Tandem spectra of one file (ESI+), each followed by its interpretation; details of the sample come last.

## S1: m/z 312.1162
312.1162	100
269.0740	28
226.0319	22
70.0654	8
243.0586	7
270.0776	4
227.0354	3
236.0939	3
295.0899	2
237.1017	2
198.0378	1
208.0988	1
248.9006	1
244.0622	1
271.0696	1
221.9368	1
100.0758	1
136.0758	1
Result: Ion C17H18N3OS+, likely [M+H]+ of C17H17N3OS; structure open. Estimated probability 0.98. Eluted at 1.6 min.
Ranked candidates for C17H17N3OS [M+H]+: 6-piperazin-1-ylbenzo[b][1,4]benzothiazepin-2-ol, Oc1ccc2c(c1)Sc1ccccc1C(N1CCNCC1)=N2 (0.56); 6-piperazin-1-ylbenzo[b][1,4]benzothiazepin-9-ol, Oc1ccc2c(c1)Sc1ccccc1N=C2N1CCNCC1 (0.05); none of these (0.39)
Annotated peaks: 70.0654 C4H8N+; 226.0319 C13H8NOS+ (loss of C4H10N2); 237.1017 C15H13N2O+ (loss of C2H5NS); 243.0586 C13H11N2OS+ (loss of C4H7N); 269.0740 C15H13N2OS+ (loss of C2H5N); 295.0899 C17H15N2OS+ (loss of NH3); 312.1162 C17H18N3OS+ precursor

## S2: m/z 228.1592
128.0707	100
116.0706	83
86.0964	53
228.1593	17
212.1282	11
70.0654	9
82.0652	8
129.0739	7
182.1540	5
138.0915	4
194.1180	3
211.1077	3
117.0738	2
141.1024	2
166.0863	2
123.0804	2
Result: Ion C12H22NO3+, likely [M+H]+ of C12H21NO3; structure open. Estimated probability 0.87. Eluted at 1.3 min.
Annotated peaks: 70.0654 C4H8N+; 82.0652 C5H8N+; 86.0964 C5H12N+; 116.0706 C5H10NO2+; 128.0707 C6H10NO2+; 182.1540 C11H20NO+ (loss of CH2O2); 212.1282 C11H18NO3+ (loss of CH4); 228.1593 C12H22NO3+ precursor

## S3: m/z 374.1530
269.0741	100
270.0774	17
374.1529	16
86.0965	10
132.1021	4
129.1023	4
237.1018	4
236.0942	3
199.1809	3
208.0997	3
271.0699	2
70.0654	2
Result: Formula C19H23N3O3S ([M+H]+), rings plus double bonds: 10. No structure assigned. Eluted at 1.5 min.
Annotated peaks: 86.0965 C5H12N+; 129.1023 C6H13N2O+; 132.1021 C6H14NO2+; 269.0741 C15H13N2OS+; 374.1529 C19H24N3O3S+ precursor

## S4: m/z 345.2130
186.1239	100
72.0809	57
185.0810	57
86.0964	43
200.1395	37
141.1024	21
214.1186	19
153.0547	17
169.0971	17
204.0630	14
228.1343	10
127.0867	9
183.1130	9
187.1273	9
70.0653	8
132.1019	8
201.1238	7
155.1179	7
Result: Ion C15H29N4O5+, likely [M+H]+ of C15H28N4O5; structure open. Estimated probability 0.96. Eluted at 2.1 min.
Annotated peaks: 70.0653 C4H8N+; 72.0809 C4H10N+; 86.0964 C5H12N+; 127.0867 C6H11N2O+; 132.1019 C6H14NO2+; 141.1024 C7H13N2O+; 153.0547 C8H9O3+; 155.1179 C8H15N2O+; 169.0971 C8H13N2O2+; 183.1130 C9H15N2O2+; 185.0810 C9H13O4+; 186.1239 C8H16N3O2+; 200.1395 C9H18N3O2+; 201.1238 C9H17N2O3+; 214.1186 C9H16N3O3+; 228.1343 C10H18N3O3+

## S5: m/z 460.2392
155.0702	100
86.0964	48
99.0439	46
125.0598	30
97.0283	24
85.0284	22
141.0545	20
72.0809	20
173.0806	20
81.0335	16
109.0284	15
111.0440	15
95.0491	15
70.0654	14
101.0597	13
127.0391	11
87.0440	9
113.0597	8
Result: The ion is C18H38NO12+. Estimated probability 0.93. Eluted at 2.1 min.
Annotated peaks: 81.0335 C5H5O+; 85.0284 C4H5O2+; 87.0440 C4H7O2+; 95.0491 C6H7O+; 97.0283 C5H5O2+; 99.0439 C5H7O2+; 101.0597 C5H9O2+; 109.0284 C6H5O2+; 111.0440 C6H7O2+; 113.0597 C6H9O2+; 125.0598 C7H9O2+; 127.0391 C6H7O3+; 141.0545 C7H9O3+; 155.0702 C8H11O3+; 173.0806 C8H13O4+

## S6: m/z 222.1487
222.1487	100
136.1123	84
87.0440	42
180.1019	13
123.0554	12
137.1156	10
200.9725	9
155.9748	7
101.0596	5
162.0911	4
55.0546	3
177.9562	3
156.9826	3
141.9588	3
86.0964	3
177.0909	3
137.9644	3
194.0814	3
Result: The ion is C13H20NO2+. Estimated probability 0.91. Eluted at 2.0 min.
Annotated peaks: 55.0546 C4H7+; 87.0440 C4H7O2+; 101.0596 C5H9O2+; 136.1123 C9H14N+ (loss of C4H6O2); 162.0911 C10H12NO+ (loss of C3H8O); 180.1019 C10H14NO2+ (loss of C3H6); 222.1487 C13H20NO2+ precursor

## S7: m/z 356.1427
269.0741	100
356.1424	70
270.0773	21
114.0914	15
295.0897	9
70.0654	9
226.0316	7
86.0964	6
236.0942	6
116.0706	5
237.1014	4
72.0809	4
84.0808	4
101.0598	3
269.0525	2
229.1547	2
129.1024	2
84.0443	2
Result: Ion C19H22N3O2S+, likely [M+H]+ of C19H21N3O2S; structure open. Class: Benzothiazepines. Estimated probability 0.97. Eluted at 2.0 min.
Ranked candidates for C19H21N3O2S [M+H]+: OCCN1CCN(C2=Nc3ccc(O)cc3Sc3ccccc32)CC1 (in silico) (0.14); none of these (0.86)
Annotated peaks: 70.0654 C4H8N+; 86.0964 C5H12N+; 114.0914 C6H12NO+; 116.0706 C5H10NO2+; 226.0316 C13H8NOS+; 237.1014 C15H13N2O+; 269.0741 C15H13N2OS+ (loss of C4H9NO); 295.0897 C17H15N2OS+ (loss of C2H7NO); 356.1424 C19H22N3O2S+ precursor

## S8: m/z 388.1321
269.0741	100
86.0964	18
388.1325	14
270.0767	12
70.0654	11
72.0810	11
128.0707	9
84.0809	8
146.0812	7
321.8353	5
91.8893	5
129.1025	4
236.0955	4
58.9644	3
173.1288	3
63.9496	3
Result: Level 4: C19H21N3O4S | [M+H]+. Eluted at 2.0 min.
Annotated peaks: 70.0654 C4H8N+; 72.0810 C4H10N+; 84.0809 C5H10N+; 86.0964 C5H12N+; 128.0707 C6H10NO2+; 129.1025 C6H13N2O+; 146.0812 C6H12NO3+; 269.0741 C15H13N2OS+; 388.1325 C19H22N3O4S+ precursor

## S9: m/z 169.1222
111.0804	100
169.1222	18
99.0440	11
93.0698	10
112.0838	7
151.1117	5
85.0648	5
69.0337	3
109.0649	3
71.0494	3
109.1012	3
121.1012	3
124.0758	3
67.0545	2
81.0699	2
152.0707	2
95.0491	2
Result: The ion is C10H17O2+. Estimated probability 1.00. Eluted at 0.8 min.
Annotated peaks: 85.0648 C5H9O+ (loss of C5H8O); 93.0698 C7H9+ (loss of C3H8O2); 99.0440 C5H7O2+ (loss of C5H10); 111.0804 C7H11O+ (loss of C3H6O); 151.1117 C10H15O+ (loss of H2O); 169.1222 C10H17O2+ precursor

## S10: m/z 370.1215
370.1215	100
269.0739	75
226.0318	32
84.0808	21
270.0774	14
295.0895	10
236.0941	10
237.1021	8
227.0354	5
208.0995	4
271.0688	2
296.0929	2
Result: Ion C19H20N3O3S+, likely [M+H]+ of C19H19N3O3S; structure open. Estimated probability 0.96. Eluted at 2.1 min.
Ranked candidates for C19H19N3O3S [M+H]+: O=C(O)CN1CCN(C2=Nc3ccc(O)cc3Sc3ccccc32)CC1 (in silico) (0.20); none of these (0.80)
Annotated peaks: 84.0808 C5H10N+; 226.0318 C13H8NOS+; 236.0941 C15H12N2O+•; 237.1021 C15H13N2O+; 269.0739 C15H13N2OS+; 295.0895 C17H15N2OS+ (loss of C2H5NO2); 370.1215 C19H20N3O3S+ precursor

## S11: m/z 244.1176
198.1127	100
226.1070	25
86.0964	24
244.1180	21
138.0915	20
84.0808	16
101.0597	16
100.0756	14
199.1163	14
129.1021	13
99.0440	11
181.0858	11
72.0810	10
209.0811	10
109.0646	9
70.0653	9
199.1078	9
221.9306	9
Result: Ion C11H18NO5+, likely [M+H]+ of C11H17NO5; structure open. Estimated probability 0.84. Eluted at 1.2 min.
Annotated peaks: 70.0653 C4H8N+; 72.0810 C4H10N+; 84.0808 C5H10N+; 86.0964 C5H12N+; 99.0440 C5H7O2+; 100.0756 C5H10NO+; 101.0597 C5H9O2+; 109.0646 C7H9O+; 138.0915 C8H12NO+; 181.0858 C10H13O3+ (loss of CH5NO2); 198.1127 C10H16NO3+ (loss of CH2O2); 209.0811 C11H13O4+ (loss of H2O + NH3); 226.1070 C11H16NO4+ (loss of H2O); 244.1180 C11H18NO5+ precursor

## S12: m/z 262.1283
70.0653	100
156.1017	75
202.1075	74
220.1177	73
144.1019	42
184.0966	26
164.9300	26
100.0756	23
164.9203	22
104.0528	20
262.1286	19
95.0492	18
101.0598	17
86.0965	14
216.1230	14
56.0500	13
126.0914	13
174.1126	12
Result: Ion C11H20NO6+, likely [M+H]+ of C11H19NO6; structure open. Estimated probability 0.94. Eluted at 1.5 min.
Annotated peaks: 56.0500 C3H6N+; 70.0653 C4H8N+; 86.0965 C5H12N+; 95.0492 C6H7O+; 100.0756 C5H10NO+; 101.0598 C5H9O2+; 126.0914 C7H12NO+; 144.1019 C7H14NO2+; 156.1017 C8H14NO2+; 174.1126 C8H16NO3+ (loss of C3H4O3); 184.0966 C9H14NO3+ (loss of C2H6O3); 202.1075 C9H16NO4+ (loss of C2H4O2); 216.1230 C10H18NO4+ (loss of CH2O2); 220.1177 C9H18NO5+ (loss of C2H2O); 262.1286 C11H20NO6+ precursor

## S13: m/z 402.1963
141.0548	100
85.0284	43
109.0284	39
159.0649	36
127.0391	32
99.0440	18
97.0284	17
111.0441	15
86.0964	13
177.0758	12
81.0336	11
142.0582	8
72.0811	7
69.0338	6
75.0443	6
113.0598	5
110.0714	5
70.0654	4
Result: Ion C15H32NO11+, likely [M+NH4]+ of C15H28O11; structure open. Estimated probability 0.99. Eluted at 1.0 min.
Annotated peaks: 69.0338 C4H5O+; 75.0443 C3H7O2+; 81.0336 C5H5O+; 85.0284 C4H5O2+; 97.0284 C5H5O2+; 99.0440 C5H7O2+; 109.0284 C6H5O2+; 111.0441 C6H7O2+; 113.0598 C6H9O2+; 127.0391 C6H7O3+; 141.0548 C7H9O3+; 159.0649 C7H11O4+; 177.0758 C7H13O5+

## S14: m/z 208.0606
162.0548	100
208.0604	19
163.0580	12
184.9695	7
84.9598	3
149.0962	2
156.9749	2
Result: Ion C10H10NO4+, likely [M+H]+ of C10H9NO4; structure open. Estimated probability 0.91. Eluted at 1.8 min.
Annotated peaks: 162.0548 C9H8NO2+ (loss of CH2O2); 208.0604 C10H10NO4+ precursor

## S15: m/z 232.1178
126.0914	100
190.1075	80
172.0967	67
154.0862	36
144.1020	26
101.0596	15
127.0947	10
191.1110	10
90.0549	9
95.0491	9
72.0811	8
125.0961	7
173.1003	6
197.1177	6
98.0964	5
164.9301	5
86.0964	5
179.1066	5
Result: Ion C10H18NO5+, likely [M+H]+ of C10H17NO5; structure open. Estimated probability 0.94. Eluted at 2.0 min.
Annotated peaks: 72.0811 C4H10N+; 86.0964 C5H12N+; 90.0549 C3H8NO2+; 95.0491 C6H7O+; 98.0964 C6H12N+; 101.0596 C5H9O2+; 125.0961 C8H13O+; 126.0914 C7H12NO+; 144.1020 C7H14NO2+ (loss of C3H4O3); 154.0862 C8H12NO2+ (loss of C2H6O3); 172.0967 C8H14NO3+ (loss of C2H4O2); 190.1075 C8H16NO4+ (loss of C2H2O)

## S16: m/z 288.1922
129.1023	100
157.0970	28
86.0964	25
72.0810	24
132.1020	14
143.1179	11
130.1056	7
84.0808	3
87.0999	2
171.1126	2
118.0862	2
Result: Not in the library, but it fragments like ValylIsoleucine (CCC(C)C(NC(=O)C(N)C(C)C)C(=O)O) offset by +57.0215 = +C2H3NO. Formula C13H25N3O4, [M+H]+. The scaffold is a hypothesis. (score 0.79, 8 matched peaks). Eluted at 2.1 min.
Annotated peaks: 72.0810 C4H10N+; 84.0808 C5H10N+; 86.0964 C5H12N+; 129.1023 C6H13N2O+; 132.1020 C6H14NO2+; 143.1179 C7H15N2O+

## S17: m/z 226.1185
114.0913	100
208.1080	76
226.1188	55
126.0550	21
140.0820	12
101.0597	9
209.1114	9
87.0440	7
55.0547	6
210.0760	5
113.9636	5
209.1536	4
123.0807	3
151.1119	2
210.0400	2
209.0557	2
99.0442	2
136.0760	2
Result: Ion C10H16N3O3+, likely [M+H]+ of C10H15N3O3; structure open. Estimated probability 0.84. Eluted at 1.1 min.
Annotated peaks: 55.0547 C4H7+; 87.0440 C4H7O2+; 101.0597 C5H9O2+; 114.0913 C6H12NO+; 126.0550 C6H8NO2+; 140.0820 C6H10N3O+ (loss of C4H6O2); 208.1080 C10H14N3O2+ (loss of H2O); 226.1188 C10H16N3O3+ precursor

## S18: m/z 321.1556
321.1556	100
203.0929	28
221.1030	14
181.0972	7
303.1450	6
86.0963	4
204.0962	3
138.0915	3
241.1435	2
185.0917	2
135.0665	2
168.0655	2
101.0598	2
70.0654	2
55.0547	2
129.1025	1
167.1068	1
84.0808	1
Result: Level 4: C15H20N4O4 | [M+H]+. Eluted at 2.2 min.
Annotated peaks: 55.0547 C4H7+; 70.0654 C4H8N+; 84.0808 C5H10N+; 86.0963 C5H12N+; 101.0598 C5H9O2+; 129.1025 C6H13N2O+; 135.0665 C6H7N4+; 138.0915 C8H12NO+; 167.1068 C10H15O2+; 168.0655 C8H10NO3+; 181.0972 C9H13N2O2+; 185.0917 C8H13N2O3+; 203.0929 C10H11N4O+; 221.1030 C10H13N4O2+; 303.1450 C15H19N4O3+ (loss of H2O); 321.1556 C15H21N4O4+ precursor

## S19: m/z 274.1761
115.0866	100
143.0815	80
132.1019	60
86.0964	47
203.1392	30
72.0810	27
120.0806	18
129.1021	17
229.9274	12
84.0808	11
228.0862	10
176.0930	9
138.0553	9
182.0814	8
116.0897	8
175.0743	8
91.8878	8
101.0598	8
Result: Ion C12H24N3O4+, likely [M+H]+ of C12H23N3O4; structure open. Estimated probability 0.95. Eluted at 1.0 min.
Annotated peaks: 72.0810 C4H10N+; 84.0808 C5H10N+; 86.0964 C5H12N+; 101.0598 C5H9O2+; 115.0866 C5H11N2O+; 120.0806 C8H10N+; 129.1021 C6H13N2O+; 132.1019 C6H14NO2+; 138.0553 C7H8NO2+; 143.0815 C6H11N2O2+; 182.0814 C9H12NO3+ (loss of C3H12N2O); 203.1392 C9H19N2O3+ (loss of C3H5NO)

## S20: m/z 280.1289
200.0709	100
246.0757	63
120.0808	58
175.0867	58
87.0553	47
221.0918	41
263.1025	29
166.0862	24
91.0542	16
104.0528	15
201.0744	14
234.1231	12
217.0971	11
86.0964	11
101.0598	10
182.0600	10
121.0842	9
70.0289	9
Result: Putatively asparaginyl-phenylalanine (C13H17N3O4, [M+H]+): NC(=O)CC(N)C(=O)NC(Cc1ccccc1)C(=O)O. Eluted at 0.9 min.
Annotated peaks: 70.0289 C3H4NO+; 86.0964 C5H12N+; 87.0553 C3H7N2O+; 91.0542 C7H7+ benzyl/tropylium; 120.0808 C8H10N+ phenylalanine immonium; 166.0862 C9H12NO2+ (*NC(Cc1ccccc1)C(=O)O); 175.0867 C10H11N2O+; 182.0600 C12H8NO+ (loss of CH10N2O3); 200.0709 C12H10NO2+ (loss of CH8N2O2); 217.0971 C12H13N2O2+ (loss of CH5NO2); 221.0918 C11H13N2O3+ (*C(N)C(=O)NC(Cc1ccccc1)C(=O)O); 234.1231 C12H16N3O2+ (loss of CH2O2); 263.1025 C13H15N2O4+ (loss of NH3)

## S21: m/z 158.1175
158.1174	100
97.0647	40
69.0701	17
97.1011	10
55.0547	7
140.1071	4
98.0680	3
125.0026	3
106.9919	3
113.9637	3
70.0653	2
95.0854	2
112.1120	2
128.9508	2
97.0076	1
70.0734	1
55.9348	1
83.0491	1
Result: The ion is C8H16NO2+. Estimated probability 1.00. Eluted at 2.1 min.
Annotated peaks: 55.0547 C4H7+; 69.0701 C5H9+ (loss of C3H7NO2); 70.0653 C4H8N+ (loss of C4H8O2); 95.0854 C7H11+ (loss of CH5NO2); 97.0647 C6H9O+ (loss of C2H7NO); 97.1011 C7H13+ (loss of CH3NO2); 112.1120 C7H14N+ (loss of CH2O2); 140.1071 C8H14NO+ (loss of H2O); 158.1174 C8H16NO2+ precursor

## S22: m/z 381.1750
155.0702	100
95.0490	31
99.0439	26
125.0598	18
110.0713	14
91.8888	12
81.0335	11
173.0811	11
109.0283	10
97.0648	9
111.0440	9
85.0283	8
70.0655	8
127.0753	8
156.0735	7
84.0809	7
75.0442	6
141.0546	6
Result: The ion is C16H29O10+. Estimated probability 0.98. Eluted at 1.9 min.
Ranked candidates for C16H30O11 [M+H-H2O]+: COCC1OC(OC2C(COC)OC(O)C(OC)C2O)C(OC)C(O)C1O (0.30); COCC1OC(OC2C(COC)OC(O)C(O)C2OC)C(O)C(OC)C1O (0.12); none of these (0.58)
Annotated peaks: 75.0442 C3H7O2+; 81.0335 C5H5O+; 85.0283 C4H5O2+; 95.0490 C6H7O+; 97.0648 C6H9O+; 99.0439 C5H7O2+; 109.0283 C6H5O2+; 111.0440 C6H7O2+; 125.0598 C7H9O2+; 127.0753 C7H11O2+; 141.0546 C7H9O3+; 155.0702 C8H11O3+; 173.0811 C8H13O4+

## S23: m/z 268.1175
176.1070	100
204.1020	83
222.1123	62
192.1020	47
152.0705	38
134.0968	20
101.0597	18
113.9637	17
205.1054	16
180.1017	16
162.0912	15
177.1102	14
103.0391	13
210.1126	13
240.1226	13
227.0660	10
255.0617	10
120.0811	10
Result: The ion is C13H18NO5+. Estimated probability 0.99. Eluted at 1.1 min.
Annotated peaks: 101.0597 C5H9O2+; 103.0391 C4H7O3+; 120.0811 C8H10N+; 134.0968 C9H12N+; 152.0705 C8H10NO2+; 162.0912 C10H12NO+; 176.1070 C11H14NO+ (loss of C2H4O4); 180.1017 C10H14NO2+ (loss of C3H4O3); 192.1020 C11H14NO2+ (loss of C2H4O3); 204.1020 C12H14NO2+ (loss of CH2O2 + H2O); 210.1126 C11H16NO3+ (loss of C2H2O2); 222.1123 C12H16NO3+ (loss of CH2O2); 240.1226 C12H18NO4+ (loss of CO)

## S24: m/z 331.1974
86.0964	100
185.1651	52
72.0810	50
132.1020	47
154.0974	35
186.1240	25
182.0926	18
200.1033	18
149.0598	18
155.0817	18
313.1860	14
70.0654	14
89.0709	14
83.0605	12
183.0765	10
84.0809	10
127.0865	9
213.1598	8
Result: Ion C14H27N4O5+, likely [M+H]+ of C14H26N4O5; structure open. Estimated probability 0.99. Eluted at 0.8 min.
Annotated peaks: 70.0654 C4H8N+; 72.0810 C4H10N+; 83.0605 C4H7N2+; 84.0809 C5H10N+; 86.0964 C5H12N+; 89.0709 C3H9N2O+; 127.0865 C6H11N2O+; 132.1020 C6H14NO2+; 149.0598 C9H9O2+; 154.0974 C7H12N3O+; 155.0817 C7H11N2O2+; 182.0926 C8H12N3O2+; 183.0765 C8H11N2O3+; 185.1651 C10H21N2O+; 186.1240 C8H16N3O2+; 200.1033 C8H14N3O3+; 213.1598 C11H21N2O2+

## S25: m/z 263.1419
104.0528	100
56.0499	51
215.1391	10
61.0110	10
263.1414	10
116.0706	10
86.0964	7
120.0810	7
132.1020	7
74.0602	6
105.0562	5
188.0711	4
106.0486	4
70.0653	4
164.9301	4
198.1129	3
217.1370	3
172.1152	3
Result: Ion C11H23N2O3S+, likely [M+H]+ of C11H22N2O3S; structure open. Estimated probability 0.97. Eluted at 1.9 min.
Ranked candidates for C11H22N2O3S [M+H]+: methionylisoleucine, CCC(C)C(NC(=O)C(N)CCSC)C(=O)O (0.30); Met-Leu, CSCCC(N)C(=O)NC(CC(C)C)C(=O)O (0.17); none of these (0.53)
Annotated peaks: 56.0499 C3H6N+; 61.0110 C2H5S+; 74.0602 C3H8NO+; 86.0964 C5H12N+; 104.0528 C4H10NS+; 116.0706 C5H10NO2+; 120.0810 C8H10N+; 132.1020 C6H14NO2+; 215.1391 C10H19N2O3+ (loss of CH4S); 263.1414 C11H23N2O3S+ precursor

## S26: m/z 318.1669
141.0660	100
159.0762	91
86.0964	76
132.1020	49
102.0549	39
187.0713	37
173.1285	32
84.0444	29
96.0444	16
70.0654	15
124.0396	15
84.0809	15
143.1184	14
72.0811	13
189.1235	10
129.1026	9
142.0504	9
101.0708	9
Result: Ion C13H24N3O6+, likely [M+H]+ of C13H23N3O6; structure open. Estimated probability 0.97. Eluted at 0.9 min.
Ranked candidates for C13H23N3O6 [M+H]+: Gly-Glu-Leu, CC(C)CC(NC(=O)C(CCC(=O)O)NC(=O)CN)C(=O)O (0.12); Gly-Glu-Ile, CCC(C)C(NC(=O)C(CCC(=O)O)NC(=O)CN)C(=O)O (0.08); none of these (0.80)
Annotated peaks: 70.0654 C4H8N+; 72.0811 C4H10N+; 84.0444 C4H6NO+; 84.0809 C5H10N+; 86.0964 C5H12N+; 96.0444 C5H6NO+; 101.0708 C4H9N2O+; 102.0549 C4H8NO2+; 124.0396 C6H6NO2+; 129.1026 C6H13N2O+; 132.1020 C6H14NO2+; 141.0660 C6H9N2O2+; 142.0504 C6H8NO3+; 143.1184 C7H15N2O+; 159.0762 C6H11N2O3+; 173.1285 C8H17N2O2+; 187.0713 C7H11N2O4+; 189.1235 C8H17N2O3+

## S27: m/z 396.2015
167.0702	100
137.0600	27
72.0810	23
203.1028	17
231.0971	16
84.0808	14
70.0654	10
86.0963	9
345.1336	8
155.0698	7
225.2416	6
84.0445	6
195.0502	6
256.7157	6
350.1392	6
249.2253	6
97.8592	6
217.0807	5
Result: The ion is C20H30NO7+. Estimated probability 0.97. Eluted at 1.9 min.
Annotated peaks: 137.0600 C8H9O2+; 155.0698 C8H11O3+; 167.0702 C9H11O3+; 195.0502 C6H11O7+

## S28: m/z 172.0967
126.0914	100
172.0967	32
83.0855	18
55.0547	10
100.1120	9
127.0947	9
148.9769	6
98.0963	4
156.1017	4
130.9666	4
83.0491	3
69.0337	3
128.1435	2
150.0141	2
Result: Ion C8H14NO3+, likely [M+H]+ of C8H13NO3; structure open. Estimated probability 0.94. Eluted at 2.1 min.
Annotated peaks: 55.0547 C4H7+; 83.0855 C6H11+ (loss of C2H3NO3); 98.0963 C6H12N+ (loss of C2H2O3); 100.1120 C6H14N+ (loss of C2O3); 126.0914 C7H12NO+ (loss of CH2O2); 172.0967 C8H14NO3+ precursor

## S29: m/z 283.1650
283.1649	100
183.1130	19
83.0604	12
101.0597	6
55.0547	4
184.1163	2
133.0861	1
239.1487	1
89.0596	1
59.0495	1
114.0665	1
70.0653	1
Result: Tentative composition C14H23N2O4+. Estimated probability 0.62. Eluted at 1.0 min.
Ranked candidates for C14H23N2O4 [M]+: Cc1n(CCCCC(=O)O)cc[n+]1CCCCC(=O)O (in silico) (0.16); none of these (0.84)
Annotated peaks: 55.0547 C4H7+; 83.0604 C4H7N2+; 101.0597 C5H9O2+; 183.1130 C9H15N2O2+; 283.1649 C14H23N2O4+ precursor

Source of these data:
Species: Homo sapiens
Mass spectrometer: Q Exactive
Sample: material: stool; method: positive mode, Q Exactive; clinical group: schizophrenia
Title: Schizophrenia and aging study
Accession: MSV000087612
